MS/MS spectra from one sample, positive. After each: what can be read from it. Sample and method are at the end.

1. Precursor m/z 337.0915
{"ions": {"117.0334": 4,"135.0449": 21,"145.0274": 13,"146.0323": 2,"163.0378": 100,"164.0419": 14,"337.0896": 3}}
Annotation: C16H17O8+; most likely C16H16O8 as [M+H]+. No structure assigned. Class: Cinnamic acids and derivatives. RT 238 s.
Possible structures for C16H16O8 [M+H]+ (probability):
- 14% Dactylifric acid, O=C(C=Cc1ccc(O)c(O)c1)OC1C=C(C(=O)O)CC(O)C1O
- 9% 3-Caffeoylquinic acid lactone, O=C(C=Cc1ccc(O)c(O)c1)OC1CC2(O)CC(OC2=O)C1O
- 7% 4-o-caffeoylshikimic acid, O=C(C=Cc1ccc(O)c(O)c1)OC1C(O)C=C(C(=O)O)CC1O
- 5% O=C(C=Cc1ccc(O)c(O)c1)OC12CC(O)C(O)C(C1)OC2=O
- 65% other
Peak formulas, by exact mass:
- 337.0896 C16H17O8+ (precursor)
- 163.0378 C9H7O3+
- 145.0274 C9H5O2+
- 117.0334 C8H5O+

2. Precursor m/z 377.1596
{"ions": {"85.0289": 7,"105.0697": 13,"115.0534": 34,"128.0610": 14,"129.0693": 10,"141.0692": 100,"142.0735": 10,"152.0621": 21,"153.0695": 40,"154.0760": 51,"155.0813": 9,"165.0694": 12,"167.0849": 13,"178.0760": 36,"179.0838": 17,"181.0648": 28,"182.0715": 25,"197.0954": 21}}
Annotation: The ion is C20H25O7+. RT 226 s.
Peak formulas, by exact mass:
- 197.0954 C14H13O+
- 182.0715 C13H10O+•
- 181.0648 C13H9O+
- 179.0838 C14H11+
- 178.0760 C14H10+•
- 167.0849 C13H11+
- 165.0694 C13H9+
- 154.0760 C12H10+•
- 153.0695 C12H9+
- 152.0621 C12H8+•
- 141.0692 C11H9+
- 129.0693 C10H9+
- 128.0610 C10H8+•
- 115.0534 C9H7+
- 105.0697 C8H9+
- 85.0289 C4H5O2+

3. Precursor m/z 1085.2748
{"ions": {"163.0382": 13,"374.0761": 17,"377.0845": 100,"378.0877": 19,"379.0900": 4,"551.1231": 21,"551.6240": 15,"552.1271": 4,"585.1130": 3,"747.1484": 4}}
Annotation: Unassigned. RT 127 s.

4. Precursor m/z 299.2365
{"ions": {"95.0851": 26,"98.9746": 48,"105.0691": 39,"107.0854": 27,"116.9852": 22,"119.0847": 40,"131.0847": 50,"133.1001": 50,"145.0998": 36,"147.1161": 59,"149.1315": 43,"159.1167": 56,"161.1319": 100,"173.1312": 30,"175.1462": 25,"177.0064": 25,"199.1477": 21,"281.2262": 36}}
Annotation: The ion is C21H31O+. RT 326 s.
Peak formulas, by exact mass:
- 281.2262 C21H29+ (loss of H2O)
- 199.1477 C15H19+
- 175.1462 C13H19+
- 173.1312 C13H17+
- 161.1319 C12H17+
- 159.1167 C12H15+
- 149.1315 C11H17+
- 147.1161 C11H15+
- 145.0998 C11H13+
- 133.1001 C10H13+
- 131.0847 C10H11+
- 119.0847 C9H11+
- 107.0854 C8H11+
- 105.0691 C8H9+
- 95.0851 C7H11+

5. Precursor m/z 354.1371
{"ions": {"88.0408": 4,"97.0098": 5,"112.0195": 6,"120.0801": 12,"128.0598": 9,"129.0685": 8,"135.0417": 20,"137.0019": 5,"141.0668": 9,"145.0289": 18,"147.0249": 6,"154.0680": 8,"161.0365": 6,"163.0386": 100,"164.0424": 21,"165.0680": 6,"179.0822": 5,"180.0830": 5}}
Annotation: No confident match or formula. RT 216 s.

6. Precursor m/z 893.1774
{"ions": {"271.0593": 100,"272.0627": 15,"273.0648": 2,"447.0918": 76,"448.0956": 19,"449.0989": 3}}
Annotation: The ion is C42H37O22+. RT 244 s.
Peak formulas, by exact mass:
- 447.0918 C21H19O11+
- 271.0593 C15H11O5+

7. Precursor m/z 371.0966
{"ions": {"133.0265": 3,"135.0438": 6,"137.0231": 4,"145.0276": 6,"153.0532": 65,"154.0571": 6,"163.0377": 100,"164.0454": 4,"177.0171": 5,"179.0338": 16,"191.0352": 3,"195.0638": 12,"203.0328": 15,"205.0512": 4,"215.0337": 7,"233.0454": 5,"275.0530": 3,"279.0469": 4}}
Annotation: The ion is C16H19O10+. RT 89 s.
Peak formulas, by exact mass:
- 203.0328 C11H7O4+
- 195.0638 C10H11O4+
- 179.0338 C9H7O4+
- 177.0171 C9H5O4+
- 163.0377 C9H7O3+
- 153.0532 C8H9O3+
- 145.0276 C9H5O2+
- 137.0231 C7H5O3+
- 135.0438 C8H7O2+

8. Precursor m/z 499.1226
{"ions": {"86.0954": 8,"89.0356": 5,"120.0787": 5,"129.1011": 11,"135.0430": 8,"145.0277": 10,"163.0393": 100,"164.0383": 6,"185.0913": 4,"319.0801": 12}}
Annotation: Level 2: Cynarin | C25H24O12 | [M+H-H2O]+ | c1c(C=CC(=O)OC2CC(OC(=O)C=Cc3ccc(O)c(O)c3)(C(=O)O)CC(O)C2O)ccc(O)c1O Ambiguous: Isochlorogenic acid A (O=C(C=Cc1ccc(O)c(O)c1)OC1CC(O)(C(=O)O)CC(OC(=O)C=Cc2ccc(O)c(O)c2)C1O) fits too. Class: Organooxygen compounds. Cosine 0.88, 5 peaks. RT 197 s.
Peak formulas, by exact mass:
- 319.0801 C16H15O7+
- 163.0393 C9H7O3+
- 145.0277 C9H5O2+
- 135.0430 C8H7O2+

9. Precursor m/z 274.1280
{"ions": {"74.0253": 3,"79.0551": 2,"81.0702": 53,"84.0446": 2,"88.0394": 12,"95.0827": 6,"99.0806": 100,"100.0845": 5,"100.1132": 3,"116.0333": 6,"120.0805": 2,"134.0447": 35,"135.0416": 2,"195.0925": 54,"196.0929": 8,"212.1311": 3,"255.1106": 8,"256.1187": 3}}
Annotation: C12H20NO6+; most likely C12H19NO6 as [M+H]+. No structure assigned. RT 191 s.
Possible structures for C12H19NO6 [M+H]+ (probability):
- 13% CC1CCCC(CC(=O)NC(CC(=O)O)C(=O)O)O1 (in silico)
- 7% CC(=O)CCCCCC(=O)NC(CC(=O)O)C(=O)O (in silico)
- 80% other
Peak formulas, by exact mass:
- 134.0447 C4H8NO4+
- 116.0333 C4H6NO3+
- 99.0806 C6H11O+
- 88.0394 C3H6NO2+
- 81.0702 C6H9+

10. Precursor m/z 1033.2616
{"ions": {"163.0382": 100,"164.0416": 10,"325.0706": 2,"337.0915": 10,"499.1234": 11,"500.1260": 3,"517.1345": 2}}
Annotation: The ion is C50H49O24+. RT 199 s.
Possible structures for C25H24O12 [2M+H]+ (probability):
- 30% Cynarin, O=C(C=Cc1ccc(O)c(O)c1)OC1CC(OC(=O)C=Cc2ccc(O)c(O)c2)(C(=O)O)CC(O)C1O
- 17% Isochlorogenic acid A, O=C(C=Cc1ccc(O)c(O)c1)OC1CC(O)(C(=O)O)CC(OC(=O)C=Cc2ccc(O)c(O)c2)C1O
- 15% 3,4-di-O-caffeoylquinic acid, O=C(C=Cc1ccc(O)c(O)c1)OC1CC(O)(C(=O)O)CC(O)C1OC(=O)C=Cc1ccc(O)c(O)c1
- 9% 1,4-Dicaffeoylquinic acid, O=C(C=Cc1ccc(O)c(O)c1)OC1C(O)CC(OC(=O)C=Cc2ccc(O)c(O)c2)(C(=O)O)CC1O
- 6% O=C(C=Cc1ccc(O)c(O)c1)OC1CC(OC(=O)C=Cc2ccc(O)c(O)c2)C(O)C(O)(C(=O)O)C1
- 23% other
Peak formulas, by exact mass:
- 499.1234 C25H23O11+
- 337.0915 C16H17O8+
- 163.0382 C9H7O3+

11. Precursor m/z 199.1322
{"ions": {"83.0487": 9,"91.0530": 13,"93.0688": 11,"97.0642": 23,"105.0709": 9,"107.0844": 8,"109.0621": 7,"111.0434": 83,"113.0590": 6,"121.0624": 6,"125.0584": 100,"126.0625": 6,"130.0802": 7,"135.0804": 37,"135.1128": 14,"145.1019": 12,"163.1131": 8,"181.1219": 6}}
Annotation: C11H19O3+; most likely C11H18O3 as [M+H]+. No structure assigned. RT 321 s.
Peak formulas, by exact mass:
- 181.1219 C11H17O2+ (loss of H2O)
- 135.0804 C9H11O+ (loss of C2H8O2)
- 125.0584 C7H9O2+ (loss of C4H10O)
- 113.0590 C6H9O2+ (loss of C5H10O)
- 111.0434 C6H7O2+ (loss of C5H12O)
- 107.0844 C8H11+ (loss of C3H8O3)
- 97.0642 C6H9O+
- 93.0688 C7H9+
- 91.0530 C7H7+
- 83.0487 C5H7O+

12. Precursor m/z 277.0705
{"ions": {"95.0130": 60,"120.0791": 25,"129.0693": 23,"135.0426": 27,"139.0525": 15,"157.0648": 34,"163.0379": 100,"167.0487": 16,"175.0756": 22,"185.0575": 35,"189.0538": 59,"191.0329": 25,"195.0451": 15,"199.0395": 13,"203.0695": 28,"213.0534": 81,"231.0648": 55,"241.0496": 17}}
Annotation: C14H13O6+ fits the precursor and fragments; [M+H]+ of C14H12O6. Structure not assigned. RT 194 s.
Peak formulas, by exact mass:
- 241.0496 C14H9O4+ (loss of 2 H2O)
- 231.0648 C13H11O4+ (loss of CH2O2)
- 213.0534 C13H9O3+ (loss of CH2O2 + H2O)
- 203.0695 C12H11O3+ (loss of C2H2O3)
- 199.0395 C12H7O3+ (loss of C2H6O3)
- 191.0329 C10H7O4+ (loss of C4H6O2)
- 189.0538 C11H9O3+ (loss of C3H4O3)
- 175.0756 C11H11O2+
- 167.0487 C12H7O+
- 163.0379 C9H7O3+
- 157.0648 C11H9O+
- 139.0525 C11H7+
- 135.0426 C8H7O2+
- 129.0693 C10H9+
- 95.0130 C5H3O2+

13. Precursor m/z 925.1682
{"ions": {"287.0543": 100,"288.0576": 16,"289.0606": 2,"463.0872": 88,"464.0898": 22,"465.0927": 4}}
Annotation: The ion is C42H37O24+. Class: Flavonoids. RT 230 s.
Peak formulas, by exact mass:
- 463.0872 C21H19O12+
- 287.0543 C15H11O6+

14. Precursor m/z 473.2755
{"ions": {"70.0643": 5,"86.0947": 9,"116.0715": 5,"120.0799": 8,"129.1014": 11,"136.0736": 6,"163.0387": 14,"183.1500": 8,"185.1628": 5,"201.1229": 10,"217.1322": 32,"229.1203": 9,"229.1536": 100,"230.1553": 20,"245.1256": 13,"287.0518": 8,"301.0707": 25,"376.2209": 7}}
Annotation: C25H37N4O5+; most likely C25H36N4O5 as [M+H]+. No structure assigned. RT 250 s.
Possible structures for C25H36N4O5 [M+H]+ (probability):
- 19% CCC(C)C(NC(=O)C1CCCN1C(=O)C(Cc1ccccc1)NC(=O)C1CCCN1)C(=O)O (in silico)
- 3% CC(C)CC(NC(=O)C1CCCN1C(=O)C(Cc1ccccc1)NC(=O)C1CCCN1)C(=O)O (in silico)
- 78% other
Peak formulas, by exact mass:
- 376.2209 C20H30N3O4+ (loss of C5H7NO)
- 229.1536 C11H21N2O3+
- 229.1203 C15H17O2+
- 217.1322 C13H17N2O+
- 201.1229 C9H17N2O3+
- 185.1628 C10H21N2O+
- 163.0387 C9H7O3+
- 129.1014 C6H13N2O+
- 120.0799 C8H10N+
- 70.0643 C4H8N+

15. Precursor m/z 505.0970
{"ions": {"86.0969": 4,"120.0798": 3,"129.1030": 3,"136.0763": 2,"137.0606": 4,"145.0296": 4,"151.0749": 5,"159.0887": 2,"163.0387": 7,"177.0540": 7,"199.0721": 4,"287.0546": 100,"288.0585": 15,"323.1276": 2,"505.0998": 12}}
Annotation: The ion is C23H21O13+. Class: Flavonoids. RT 269 s.
Possible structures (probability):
- 15% O=C(O)CC(=O)OCC1OC(Oc2cc3c(O)cc(O)cc3[o+]c2-c2ccc(O)c(O)c2)C(O)C1O as [M]+
- 5% CC(=O)OC1C(C(=O)O)OC(Oc2cc(O)c3c(=O)cc(-c4ccc(O)c(O)c4)oc3c2)C(O)C1O as [M+H]+ (in silico)
- 4% CC(=O)OC1C(Oc2cc(-c3cc(=O)c4c(O)cc(O)cc4o3)ccc2O)OC(C(=O)O)C(O)C1O as [M+H]+
- 4% Luteolin 3'-(3''-acetylglucuronide), CC(=O)OC1C(O)C(Oc2cc(-c3cc(=O)c4c(O)cc(O)cc4o3)ccc2O)OC(C(=O)O)C1O as [M+H]+
- 72% other
Peak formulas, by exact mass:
- 505.0998 C23H21O13+ (precursor)
- 287.0546 C15H11O6+
- 177.0540 C10H9O3+
- 163.0387 C9H7O3+
- 151.0749 C9H11O2+

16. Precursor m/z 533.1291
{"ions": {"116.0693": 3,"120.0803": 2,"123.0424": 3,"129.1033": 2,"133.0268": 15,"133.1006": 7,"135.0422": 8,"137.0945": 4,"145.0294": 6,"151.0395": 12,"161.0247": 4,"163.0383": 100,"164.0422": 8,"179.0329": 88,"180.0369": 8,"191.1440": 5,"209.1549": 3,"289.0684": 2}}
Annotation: The ion is C25H25O13+. Class: Organooxygen compounds. RT 224 s.
Peak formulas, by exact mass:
- 179.0329 C9H7O4+
- 163.0383 C9H7O3+
- 133.1006 C10H13+
- 133.0268 C8H5O2+

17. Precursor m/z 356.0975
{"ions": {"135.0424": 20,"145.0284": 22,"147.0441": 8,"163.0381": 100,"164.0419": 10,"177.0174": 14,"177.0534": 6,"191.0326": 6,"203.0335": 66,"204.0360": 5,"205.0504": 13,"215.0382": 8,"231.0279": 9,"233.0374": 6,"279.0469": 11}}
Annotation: C15H18NO9+; most likely C15H14O9 as [M+NH4]+. No structure assigned. RT 93 s.
Peak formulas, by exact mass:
- 279.0469 C13H11O7+ (loss of C2H7NO2)
- 231.0279 C12H7O5+
- 215.0382 C5H11O9+
- 203.0335 C11H7O4+
- 191.0326 C10H7O4+
- 177.0534 C10H9O3+
- 177.0174 C9H5O4+
- 163.0381 C9H7O3+
- 147.0441 C9H7O2+
- 145.0284 C9H5O2+
- 135.0424 C8H7O2+

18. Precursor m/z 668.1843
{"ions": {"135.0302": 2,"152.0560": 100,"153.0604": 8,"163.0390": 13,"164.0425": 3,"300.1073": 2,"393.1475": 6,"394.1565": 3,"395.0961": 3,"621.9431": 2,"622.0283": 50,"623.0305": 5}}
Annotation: Unassigned. RT 194 s.

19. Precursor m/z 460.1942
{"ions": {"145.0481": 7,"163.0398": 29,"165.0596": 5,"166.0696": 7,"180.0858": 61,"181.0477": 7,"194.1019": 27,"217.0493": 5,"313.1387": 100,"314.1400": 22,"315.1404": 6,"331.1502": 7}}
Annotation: C20H25N7O6, seen as [M+H]+; assigned to 5-methyltetrahydrofolic acid, CN1c2c(nc(N)[nH]c2=O)NCC1CNc1ccc(C(=O)NC(CCC(=O)O)C(=O)O)cc1. RT 49 s.
Possible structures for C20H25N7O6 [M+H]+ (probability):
- 92% 5-methyltetrahydrofolic acid, CN1c2c(nc(N)[nH]c2=O)NCC1CNc1ccc(C(=O)NC(CCC(=O)O)C(=O)O)cc1
- 8% other
Peak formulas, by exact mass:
- 331.1502 C15H19N6O3+
- 180.0858 C6H14NO5+
- 166.0696 C5H12NO5+
- 145.0481 C6H9O4+

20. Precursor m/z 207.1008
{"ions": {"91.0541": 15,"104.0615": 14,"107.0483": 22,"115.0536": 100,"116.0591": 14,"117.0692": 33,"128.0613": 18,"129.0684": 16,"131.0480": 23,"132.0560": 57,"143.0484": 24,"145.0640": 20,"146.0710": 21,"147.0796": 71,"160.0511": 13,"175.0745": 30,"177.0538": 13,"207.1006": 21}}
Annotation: The ion is C12H15O3+. RT 339 s.
Peak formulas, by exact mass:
- 207.1006 C12H15O3+ (precursor)
- 177.0538 C10H9O3+ (loss of C2H6)
- 175.0745 C11H11O2+ (loss of CH4O)
- 160.0511 C10H8O2+•
- 147.0796 C10H11O+ (loss of C2H4O2)
- 146.0710 C10H10O+•
- 145.0640 C10H9O+ (loss of C2H6O2)
- 143.0484 C10H7O+ (loss of C2H8O2)
- 132.0560 C9H8O+•
- 131.0480 C9H7O+ (loss of C3H8O2)
- 129.0684 C10H9+ (loss of C2H6O3)
- 128.0613 C10H8+•
- 117.0692 C9H9+ (loss of C3H6O3)
- 115.0536 C9H7+ (loss of C3H8O3)
- 107.0483 C7H7O+
- 104.0615 C8H8+•
- 91.0541 C7H7+

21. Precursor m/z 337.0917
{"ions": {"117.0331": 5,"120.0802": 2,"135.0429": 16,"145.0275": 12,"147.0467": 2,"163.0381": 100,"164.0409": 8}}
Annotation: C16H17O8+; most likely C16H16O8 as [M+H]+. No structure assigned. Class: Cinnamic acids and derivatives. RT 199 s.
Possible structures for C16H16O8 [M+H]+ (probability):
- 14% Dactylifric acid, O=C(C=Cc1ccc(O)c(O)c1)OC1C=C(C(=O)O)CC(O)C1O
- 9% 3-Caffeoylquinic acid lactone, O=C(C=Cc1ccc(O)c(O)c1)OC1CC2(O)CC(OC2=O)C1O
- 7% 4-o-caffeoylshikimic acid, O=C(C=Cc1ccc(O)c(O)c1)OC1C(O)C=C(C(=O)O)CC1O
- 5% O=C(C=Cc1ccc(O)c(O)c1)OC12CC(O)C(O)C(C1)OC2=O
- 65% other
Peak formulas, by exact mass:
- 163.0381 C9H7O3+
- 145.0275 C9H5O2+
- 135.0429 C8H7O2+
- 117.0331 C8H5O+

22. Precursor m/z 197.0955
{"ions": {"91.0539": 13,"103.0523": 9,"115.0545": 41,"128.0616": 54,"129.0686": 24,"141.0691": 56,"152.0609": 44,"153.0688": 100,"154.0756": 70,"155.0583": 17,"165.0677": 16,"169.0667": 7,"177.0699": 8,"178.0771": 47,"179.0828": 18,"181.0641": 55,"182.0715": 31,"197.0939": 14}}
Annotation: The ion is C14H13O+. RT 226 s.
Peak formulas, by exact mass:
- 197.0939 C14H13O+ (precursor)
- 182.0715 C13H10O+•
- 181.0641 C13H9O+ (loss of CH4)
- 178.0771 C14H10+•
- 153.0688 C12H9+ (loss of C2H4O)
- 152.0609 C12H8+•
- 141.0691 C11H9+ (loss of C3H4O)
- 129.0686 C10H9+ (loss of C4H4O)
- 128.0616 C10H8+•
- 115.0545 C9H7+ (loss of C5H6O)
- 91.0539 C7H7+

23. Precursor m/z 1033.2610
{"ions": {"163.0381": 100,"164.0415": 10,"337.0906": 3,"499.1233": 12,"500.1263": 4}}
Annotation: The ion is C50H49O24+. RT 236 s.
Possible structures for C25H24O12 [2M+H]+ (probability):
- 30% Cynarin, O=C(C=Cc1ccc(O)c(O)c1)OC1CC(OC(=O)C=Cc2ccc(O)c(O)c2)(C(=O)O)CC(O)C1O
- 17% Isochlorogenic acid A, O=C(C=Cc1ccc(O)c(O)c1)OC1CC(O)(C(=O)O)CC(OC(=O)C=Cc2ccc(O)c(O)c2)C1O
- 15% 3,4-di-O-caffeoylquinic acid, O=C(C=Cc1ccc(O)c(O)c1)OC1CC(O)(C(=O)O)CC(O)C1OC(=O)C=Cc1ccc(O)c(O)c1
- 9% 1,4-Dicaffeoylquinic acid, O=C(C=Cc1ccc(O)c(O)c1)OC1C(O)CC(OC(=O)C=Cc2ccc(O)c(O)c2)(C(=O)O)CC1O
- 6% O=C(C=Cc1ccc(O)c(O)c1)OC1CC(OC(=O)C=Cc2ccc(O)c(O)c2)C(O)C(O)(C(=O)O)C1
- 23% other
Peak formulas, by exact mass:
- 499.1233 C25H23O11+
- 163.0381 C9H7O3+

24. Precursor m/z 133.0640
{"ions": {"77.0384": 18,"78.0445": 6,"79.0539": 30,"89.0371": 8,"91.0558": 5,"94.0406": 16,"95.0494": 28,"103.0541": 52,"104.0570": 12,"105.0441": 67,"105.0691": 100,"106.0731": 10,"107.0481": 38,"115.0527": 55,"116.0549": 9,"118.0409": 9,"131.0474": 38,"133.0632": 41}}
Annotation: The ion is C9H9O+. RT 340 s.
Possible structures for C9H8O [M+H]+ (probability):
- 17% 2H-1-Benzopyran, C1=Cc2ccccc2OC1
- 8% 4-prop-2-ynylphenol, C#CCc1ccc(O)cc1
- 75% other
Peak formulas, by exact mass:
- 133.0632 C9H9O+ (precursor)
- 115.0527 C9H7+ (loss of H2O)
- 107.0481 C7H7O+ (loss of C2H2)
- 105.0691 C8H9+ (loss of CO)
- 103.0541 C8H7+ (loss of CH2O)
- 95.0494 C6H7O+ (loss of C3H2)
- 94.0406 C6H6O+•
- 89.0371 C7H5+ (loss of C2H4O)
- 79.0539 C6H7+ (loss of C3H2O)
- 77.0384 C6H5+ (loss of C3H4O)

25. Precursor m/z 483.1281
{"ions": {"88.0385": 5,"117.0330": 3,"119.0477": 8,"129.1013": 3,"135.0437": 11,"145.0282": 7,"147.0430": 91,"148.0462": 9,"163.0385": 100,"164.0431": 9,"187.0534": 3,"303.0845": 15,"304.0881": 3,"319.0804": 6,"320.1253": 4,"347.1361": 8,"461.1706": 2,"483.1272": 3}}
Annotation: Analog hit: 4-Caffeoyl-5-feruloylquinic acid | COc1cc(C=CC(=O)OC2CC(O)(C(=O)O)CC(O)C2OC(=O)C=Cc2ccc(O)c(O)c2)ccc1O | [M+H-H2O]+ | delta -30.0106 | -CH2O. Ion formula C25H23O10+. The formula is firmer than the structure. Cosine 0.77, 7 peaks. RT 252 s.
Peak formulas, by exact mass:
- 483.1272 C25H23O10+ (precursor)
- 319.0804 C16H15O7+
- 303.0845 C16H15O6+
- 163.0385 C9H7O3+
- 147.0430 C9H7O2+
- 145.0282 C9H5O2+
- 135.0437 C8H7O2+
- 117.0330 C8H5O+

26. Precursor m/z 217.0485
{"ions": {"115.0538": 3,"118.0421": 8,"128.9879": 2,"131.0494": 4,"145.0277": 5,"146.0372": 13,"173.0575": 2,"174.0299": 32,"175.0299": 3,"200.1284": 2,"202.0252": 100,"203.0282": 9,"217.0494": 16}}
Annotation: [M+H]+, C12H8O4, COc1c2ccoc2cc2oc(=O)ccc12, Bergapten [level 2]. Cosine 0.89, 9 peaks. RT 313 s.
Peak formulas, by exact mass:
- 217.0494 C12H9O4+ (precursor)
- 202.0252 C11H6O4+•
- 174.0299 C10H6O3+•
- 145.0277 C9H5O2+ (loss of C3H4O2)
- 131.0494 C9H7O+ (loss of C3H2O3)
- 115.0538 C9H7+

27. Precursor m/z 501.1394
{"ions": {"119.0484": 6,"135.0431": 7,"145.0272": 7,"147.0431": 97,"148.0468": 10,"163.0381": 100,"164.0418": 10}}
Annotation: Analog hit: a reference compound | COc1ccc(C=CC(=O)OC2C(O)CC(O)(C(=O)O)CC2OC(=O)C=Cc2ccc(O)c(O)c2)cc1O | [M+H]+ | delta -30.0106 | -CH2O. So [M+H]+ of C25H24O11. The link is tentative. RT 254 s.
Peak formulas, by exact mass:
- 163.0381 C9H7O3+
- 147.0431 C9H7O2+
- 145.0272 C9H5O2+
- 135.0431 C8H7O2+
- 119.0484 C8H7O+

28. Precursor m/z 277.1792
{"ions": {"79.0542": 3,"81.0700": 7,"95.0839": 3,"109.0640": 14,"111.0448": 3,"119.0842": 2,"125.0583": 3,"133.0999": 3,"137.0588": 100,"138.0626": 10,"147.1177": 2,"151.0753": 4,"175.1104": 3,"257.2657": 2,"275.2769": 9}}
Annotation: The ion is C17H25O3+. RT 347 s.
Peak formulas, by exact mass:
- 151.0753 C9H11O2+
- 137.0588 C8H9O2+
- 109.0640 C7H9O+
- 81.0700 C6H9+

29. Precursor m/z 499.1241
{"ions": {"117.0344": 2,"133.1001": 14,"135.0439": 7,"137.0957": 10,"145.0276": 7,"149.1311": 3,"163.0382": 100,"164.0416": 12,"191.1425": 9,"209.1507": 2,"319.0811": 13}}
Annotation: The ion is C25H23O11+. RT 234 s.
Peak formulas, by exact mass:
- 319.0811 C16H15O7+
- 163.0382 C9H7O3+
- 145.0276 C9H5O2+
- 137.0957 C9H13O+
- 135.0439 C8H7O2+
- 133.1001 C10H13+

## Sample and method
Source given for the study: food metagenome
Acquired on: maXis
Extract: ethanol-water
Method: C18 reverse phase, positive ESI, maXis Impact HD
Material: food
Title: GFOP - Food - Plate1-26;28
